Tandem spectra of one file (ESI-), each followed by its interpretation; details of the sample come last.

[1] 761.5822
701.5605 ... 999 = C39H78N2O6P- (loss of C2H4O2), 409.3359 ... 119, 347.8582 ... 109, 255.2320 ... 122 = C16H31O2-, 198.9043 ... 106, 195.2512 ... 99, 168.0429 ... 132 = C4H11NO4P-, 93.0912 ... 108, 75.1050 ... 98
Assignment: SM 35:1;O2, C40H81N2O6P, [M+HCOO]-; sphingomyelin by its class-specific fragments. Only the total of carbons and double bonds is known. It comes off at 8.8 min. Energy setting: 25.

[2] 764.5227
764.5242 ... 163 = precursor, 704.5221 ... 74, 478.2938 ... 83 = C23H45NO7P-, 329.2486 ... 32, 303.2331 ... 999 = C20H31O2-, 281.2487 ... 420 = C18H33O2-, 259.2436 ... 69 = C19H31-, 255.2332 ... 102 = C16H31O2-, 241.2169 ... 129 = C15H29O2-, 140.0110 ... 44 = C2H7NO4P-
Assignment: phosphatidylethanolamine; PE 18:1_20:4; C43H76NO8P; [M-H]-. Double-bond positions are not determined. It comes off at 8.8 min. Energy setting: 25.

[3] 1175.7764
1175.7754 ... 999 = precursor, 969.6087 ... 96 = C59H85O11-, 957.6080 ... 538 = C58H85O11-, 739.4426 ... 574 = C43H63O10-, 697.4281 ... 91 = C48H57O4-, 521.2760 ... 511, 479.2674 ... 72, 277.1814 ... 71 = C17H25O3-, 205.1594 ... 595 = C14H21O-, 83.0125 ... 94
Assignment: Formula C73H108O12, ion [M-H]-. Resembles Antioxidant 1010 (CC(C)(C)c1cc(CCC(=O)OCC(COC(=O)CCc2cc(C(C)(C)C)c(O)c(C(C)(C)C)c2)(COC(=O)CCc2cc(C(C)(C)C)c(O)c(C(C)(C)C)c2)COC(=O)CCc2cc(C(C)(C)C)c(O)c(C(C)(C)C)c2)cc(C(C)(C)C)c1O) but not peak for peak; possibly an isomer. It comes off at 8.9 min. Energy setting: 25.

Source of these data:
Organism or sample type: Homo sapiens
MS platform: Thermo Q Exactive Orbitrap
Run details: blank or medium control
Method: negative ion mode
Genotype: control shRNA (shNC)
Medium: DMEM with 10% fetal bovine serum
Extract: methanol-chloroform lipid extraction
Material: renal cancer cells
Strain: RCC4
Dataset: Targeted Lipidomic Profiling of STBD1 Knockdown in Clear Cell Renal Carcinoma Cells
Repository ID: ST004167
